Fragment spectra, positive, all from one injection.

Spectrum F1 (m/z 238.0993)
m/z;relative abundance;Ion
67.0544;10;C5H7+
125.0153;100;C7H6Cl+ chlorobenzyl
152.0262;8;C8H7ClN+ (loss of C5H10O)
163.0310;20;C10H8Cl+ (loss of C3H9NO)
165.0105;5;C9H6ClO+ (loss of C4H11N)
179.0623;58;C11H12Cl+ (loss of C2H5NO)
189.0467;11;C12H10Cl+ (loss of CH7NO)
207.0573;32;C12H12ClO+ (loss of CH5N)
220.0889;43;C13H15ClN+ (loss of H2O)
238.0994;10;precursor
-> [M+H]+ of Ketamine (C13H16ClNO); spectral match. CNC1(c2ccccc2Cl)CCCCC1=O. (Benzenoids > Benzene and substituted derivatives). Retention 5.2 min.

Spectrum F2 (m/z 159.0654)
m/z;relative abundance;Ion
57.0337;100;C3H5O+
61.0286;13;C2H5O2+ (loss of C5H6O2)
72.0445;12;
99.0441;4;
159.0651;29;precursor
-> Ion formula C7H11O4+; adduct and structure open. Retention 5.2 min.
Candidates, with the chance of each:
- (3-acetyloxy-2-hydroxypropyl) acetate, CC(=O)OCC(O)COC(C)=O as [M+H-H2O]+, p=12%
- Glyceryl diacetate, CC(=O)OCC(CO)OC(C)=O as [M+H-H2O]+, p=11%
- 2-acetyloxyprop-1-enyl acetate, CC(=O)OC=C(C)OC(C)=O as [M+H]+, p=4%
- not listed, p=73%

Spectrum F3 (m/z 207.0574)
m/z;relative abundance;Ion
67.0543;12;C5H7+
125.0152;100;C7H6Cl+ (loss of C5H6O)
138.9946;8;C7H4ClO+ (loss of C5H8)
141.0101;8;C7H6ClO+ (loss of C5H6)
151.0309;8;C9H8Cl+ (loss of C3H4O)
163.0309;12;C10H8Cl+ (loss of C2H4O)
165.0102;10;C9H6ClO+ (loss of C3H6)
179.0622;27;C11H12Cl+ (loss of CO)
189.0465;6;C12H10Cl+ (loss of H2O)
207.0572;18;precursor
-> Ion formula C12H12ClO+; adduct and structure open. Possibly formed in the source. Retention 5.2 min.

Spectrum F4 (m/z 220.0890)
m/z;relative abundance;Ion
90.0372;7;
125.0153;7;C7H6Cl+ (loss of C6H9N)
149.0153;7;C9H6Cl+ (loss of C4H9N)
152.0262;10;C8H7ClN+ (loss of C5H8)
153.0700;5;
156.0934;4;C12H12+•
163.0309;39;C10H8Cl+ (loss of C3H7N)
189.0466;6;C12H10Cl+ (loss of CH5N)
191.0622;6;C12H12Cl+ (loss of CH3N)
220.0888;100;precursor
-> Ion formula C13H15ClN+; adduct and structure open. Likely class: Benzene and substituted derivatives. Retention 5.2 min.

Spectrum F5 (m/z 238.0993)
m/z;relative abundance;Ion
67.0543;10;C5H7+
125.0152;100;C7H6Cl+ chlorobenzyl
152.0259;7;C8H7ClN+ (loss of C5H10O)
163.0310;17;C10H8Cl+ (loss of C3H9NO)
165.0100;4;C9H6ClO+ (loss of C4H11N)
179.0623;55;C11H12Cl+ (loss of C2H5NO)
189.0467;11;C12H10Cl+ (loss of CH7NO)
207.0572;31;C12H12ClO+ (loss of CH5N)
220.0888;42;C13H15ClN+ (loss of H2O)
238.0991;8;precursor
-> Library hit: Ketamine; C13H16ClNO; [M+H]+; CNC1(c2ccccc2Cl)CCCCC1=O. Compound class: Benzene and substituted derivatives. Retention 5.3 min.

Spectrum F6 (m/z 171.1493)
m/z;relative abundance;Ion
55.0545;8;C4H7+
72.0444;86;C3H6NO+ (loss of C6H13N)
73.0478;2;
83.0855;25;C6H11+ (loss of C3H8N2O)
89.0709;100;C3H9N2O+ (loss of C6H10)
92.0493;4;C6H6N+ (loss of C3H13NO)
93.0576;4;
144.0566;2;
171.1492;63;precursor
-> Likely formula C9H18N2O ([M+H]+, ion C9H19N2O+). Retention 5.3 min.
Candidates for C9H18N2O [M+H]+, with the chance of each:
- 3-Cyclohexyl-1,1-dimethylurea, CN(C)C(=O)NC1CCCCC1, p=28%
- not listed, p=72%

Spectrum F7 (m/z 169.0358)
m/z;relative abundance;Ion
55.0294;2;C2H3N2+
70.0401;3;
92.0494;2;
93.0574;2;
98.0349;7;C3H4N3O+ (loss of C2HNO2)
99.0190;3;C3H3N2O2+ (loss of C2H2N2O)
126.0299;39;C4H4N3O2+ (loss of HNCO)
141.0407;41;C4H5N4O2+ (loss of CO)
152.0091;13;
169.0356;100;precursor
-> Neutral formula C5H4N4O3 ([M+H]+); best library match Uric acid, SMILES O=c1[nH]c(=O)c2[nH]c(=O)[nH]c2[nH]1. Compound class: Organoheterocyclic compounds > Imidazopyrimidines. Retention 5.3 min.

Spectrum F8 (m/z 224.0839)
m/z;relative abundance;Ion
67.0543;11;C5H7+
125.0153;100;C7H6Cl+ chlorobenzyl
138.9946;4;C7H4ClO+ (loss of C5H11N)
151.0309;4;C9H8Cl+ (loss of C3H7NO)
163.0310;12;C10H8Cl+ (loss of C2H7NO)
165.0102;5;C9H6ClO+ (loss of C3H9N)
179.0623;53;C11H12Cl+ (loss of CH3NO)
189.0468;10;C12H10Cl+ (loss of H2O + NH3)
206.0732;7;C12H13ClN+ (loss of H2O)
207.0572;45;C12H12ClO+ (loss of NH3)
-> Putatively Norketamine (C12H14ClNO, [M+H]+): NC1(c2ccccc2Cl)CCCCC1=O. Class: Benzenoids > Benzene and substituted derivatives. Retention 5.3 min.

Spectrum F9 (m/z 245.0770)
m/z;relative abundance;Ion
84.0444;13;C4H6NO+
85.0284;17;C4H5O2+
125.0346;100;C5H5N2O2+
148.0393;22;C8H6NO2+ (loss of CH7NO4)
151.0502;13;C7H7N2O2+ (loss of C2H6O4)
155.0452;53;C6H7N2O3+ (loss of C3H6O3)
163.0503;40;C8H7N2O2+ (loss of CH6O4)
167.0451;34;C7H7N2O3+ (loss of C2H6O3)
179.0452;22;C8H7N2O3+ (loss of CH6O3)
191.0452;59;C9H7N2O3+ (loss of 3 H2O)
-> Putatively Pseudouridine (C9H12N2O6, [M+H]+): O=c1[nH]cc(C2OC(CO)C(O)C2O)c(=O)[nH]1. Class: Nucleosides, nucleotides, and analogues > Nucleoside and nucleotide analogues. Retention 5.3 min.

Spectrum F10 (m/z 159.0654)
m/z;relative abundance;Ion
57.0338;100;C3H5O+
61.0288;15;C2H5O2+ (loss of C5H6O2)
72.0446;16;
99.0443;5;C5H7O2+ (loss of C2H4O2)
114.0547;5;
117.0547;5;C5H9O3+ (loss of C2H2O)
159.0654;36;precursor
-> Ion formula C7H11O4+; adduct and structure open. Retention 5.4 min.
Candidates, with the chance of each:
- Glyceryl diacetate, CC(=O)OCC(CO)OC(C)=O as [M+H-H2O]+, p=30%
- (3-acetyloxy-2-hydroxypropyl) acetate, CC(=O)OCC(O)COC(C)=O as [M+H-H2O]+, p=19%
- 2-acetyloxyprop-1-enyl acetate, CC(=O)OC=C(C)OC(C)=O as [M+H]+, p=5%
- not listed, p=46%

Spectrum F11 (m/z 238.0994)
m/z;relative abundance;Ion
67.0543;9;C5H7+
125.0153;100;C7H6Cl+ chlorobenzyl
151.0311;5;C9H8Cl+ (loss of C4H9NO)
152.0262;8;C8H7ClN+ (loss of C5H10O)
163.0309;20;C10H8Cl+ (loss of C3H9NO)
179.0623;59;C11H12Cl+ (loss of C2H5NO)
189.0469;11;C12H10Cl+ (loss of CH7NO)
207.0572;31;C12H12ClO+ (loss of CH5N)
220.0889;45;C13H15ClN+ (loss of H2O)
238.0993;9;precursor
-> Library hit: Ketamine; C13H16ClNO; [M+H]+; CNC1(c2ccccc2Cl)CCCCC1=O. (Benzene and substituted derivatives). Retention 5.4 min.

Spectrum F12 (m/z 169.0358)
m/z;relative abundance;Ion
55.0294;2;
70.0401;3;
96.0191;1;C3H2N3O+ (loss of C2H3NO2)
98.0349;6;C3H4N3O+ (loss of C2HNO2)
99.0191;3;C3H3N2O2+ (loss of C2H2N2O)
126.0298;40;C4H4N3O2+ (loss of HNCO)
141.0407;41;C4H5N4O2+ (loss of CO)
142.0439;1;
152.0092;19;
169.0356;100;precursor
-> Uric acid, C5H4N4O3, [M+H]+, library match (level 2). SMILES O=c1[nH]c(=O)c2[nH]c(=O)[nH]c2[nH]1. (Organoheterocyclic compounds / Imidazopyrimidines). Retention 5.5 min.

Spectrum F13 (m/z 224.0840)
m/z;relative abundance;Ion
67.0544;10;C5H7+
125.0153;100;C7H6Cl+ chlorobenzyl
138.9944;4;C7H4ClO+ (loss of C5H11N)
151.0313;4;C9H8Cl+ (loss of C3H7NO)
163.0310;12;C10H8Cl+ (loss of C2H7NO)
165.0105;5;C9H6ClO+ (loss of C3H9N)
179.0623;52;C11H12Cl+ (loss of CH3NO)
189.0468;10;C12H10Cl+ (loss of H2O + NH3)
206.0734;8;C12H13ClN+ (loss of H2O)
207.0572;45;C12H12ClO+ (loss of NH3)
-> Neutral formula C12H14ClNO ([M+H]+); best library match Norketamine, SMILES NC1(c2ccccc2Cl)CCCCC1=O. Compound class: Benzenoids > Benzene and substituted derivatives. Retention 5.5 min.

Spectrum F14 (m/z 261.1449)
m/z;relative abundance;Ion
84.0444;48;C4H6NO+
86.0601;3;C4H8NO+
86.0964;100;C5H12N+
87.0998;2;
130.0500;12;C5H8NO3+
132.1020;19;C6H14NO2+
142.0500;5;C6H8NO3+
169.0862;2;C9H13O3+ (loss of C2H8N2O2)
198.1125;11;C10H16NO3+ (loss of CH5NO2)
244.1180;4;C11H18NO5+ (loss of NH3)
-> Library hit: gamma-Glutamylleucine; C11H20N2O5; [M+H]+; CC(C)CC(NC(=O)CCC(N)C(=O)O)C(=O)O. No standard was run, so an isomer is possible. Belongs to Organic acids and derivatives > Carboxylic acids and derivatives. Retention 5.5 min.

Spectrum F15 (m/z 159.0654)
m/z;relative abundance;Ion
57.0338;100;C3H5O+
61.0285;14;C2H5O2+ (loss of C5H6O2)
72.0445;16;
99.0442;4;
114.0551;4;
117.0545;11;C5H9O3+ (loss of C2H2O)
159.0652;28;precursor
-> Ion formula C7H11O4+; adduct and structure open. Retention 5.5 min.
Candidates, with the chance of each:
- Glyceryl diacetate, CC(=O)OCC(CO)OC(C)=O as [M+H-H2O]+, p=30%
- (3-acetyloxy-2-hydroxypropyl) acetate, CC(=O)OCC(O)COC(C)=O as [M+H-H2O]+, p=19%
- 2-acetyloxyprop-1-enyl acetate, CC(=O)OC=C(C)OC(C)=O as [M+H]+, p=5%
- not listed, p=46%

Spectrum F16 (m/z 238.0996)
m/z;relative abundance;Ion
67.0544;10;C5H7+
125.0153;100;C7H6Cl+ chlorobenzyl
152.0260;8;C8H7ClN+ (loss of C5H10O)
163.0309;19;C10H8Cl+ (loss of C3H9NO)
165.0105;4;C9H6ClO+ (loss of C4H11N)
179.0623;60;C11H12Cl+ (loss of C2H5NO)
189.0465;10;C12H10Cl+ (loss of CH7NO)
207.0574;30;C12H12ClO+ (loss of CH5N)
220.0890;42;C13H15ClN+ (loss of H2O)
238.0995;10;precursor
-> Putatively Ketamine (C13H16ClNO, [M+H]+): CNC1(c2ccccc2Cl)CCCCC1=O. Class: Benzenoids > Benzene and substituted derivatives. Retention 5.6 min.

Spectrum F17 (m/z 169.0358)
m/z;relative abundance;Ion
55.0293;2;
70.0401;2;
98.0349;6;C3H4N3O+ (loss of C2HNO2)
99.0191;4;
120.0811;2;
122.0876;2;
126.0299;43;C4H4N3O2+ (loss of HNCO)
141.0408;37;C4H5N4O2+ (loss of CO)
152.0091;19;
169.0357;100;precursor
-> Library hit: Uric acid; C5H4N4O3; [M+H]+; [nH]1c(=O)[nH]c2[nH]c(=O)[nH]c2c1=O. Belongs to Organoheterocyclic compounds > Imidazopyrimidines. Retention 5.6 min.

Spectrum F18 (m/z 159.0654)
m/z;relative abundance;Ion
57.0338;100;C3H5O+
61.0287;15;C2H5O2+ (loss of C5H6O2)
72.0444;20;
99.0438;6;C5H7O2+ (loss of C2H4O2)
114.0554;5;
117.0548;4;C5H9O3+ (loss of C2H2O)
159.0654;30;precursor
-> Ion formula C7H11O4+; adduct and structure open. Retention 5.7 min.
Candidates, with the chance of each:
- Glyceryl diacetate, CC(=O)OCC(CO)OC(C)=O as [M+H-H2O]+, p=30%
- (3-acetyloxy-2-hydroxypropyl) acetate, CC(=O)OCC(O)COC(C)=O as [M+H-H2O]+, p=19%
- 2-acetyloxyprop-1-enyl acetate, CC(=O)OC=C(C)OC(C)=O as [M+H]+, p=5%
- not listed, p=46%

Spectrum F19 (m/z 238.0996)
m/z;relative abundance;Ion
67.0543;11;C5H7+
125.0153;100;C7H6Cl+ chlorobenzyl
152.0259;7;C8H7ClN+ (loss of C5H10O)
163.0311;19;C10H8Cl+ (loss of C3H9NO)
165.0104;4;C9H6ClO+ (loss of C4H11N)
179.0622;60;C11H12Cl+ (loss of C2H5NO)
189.0465;10;C12H10Cl+ (loss of CH7NO)
207.0573;31;C12H12ClO+ (loss of CH5N)
220.0888;42;C13H15ClN+ (loss of H2O)
238.0995;10;precursor
-> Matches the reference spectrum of Ketamine. Formula C13H16ClNO, ion [M+H]+, structure CNC1(c2ccccc2Cl)CCCCC1=O. Class: Benzene and substituted derivatives. Retention 5.8 min.

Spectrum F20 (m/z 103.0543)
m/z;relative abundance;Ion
53.0389;24;C4H5+ (loss of C4H2)
58.0653;4;
62.9291;1;
74.0967;6;
81.0333;1;
95.0491;9;
103.0542;100;precursor
-> Ion formula C8H7+; adduct and structure open. Retention 5.8 min.

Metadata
Source: Mus musculus
Preparation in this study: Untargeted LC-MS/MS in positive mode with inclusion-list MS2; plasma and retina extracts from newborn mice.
Sample metadata: method: positive mode LC-MS/MS
Dataset: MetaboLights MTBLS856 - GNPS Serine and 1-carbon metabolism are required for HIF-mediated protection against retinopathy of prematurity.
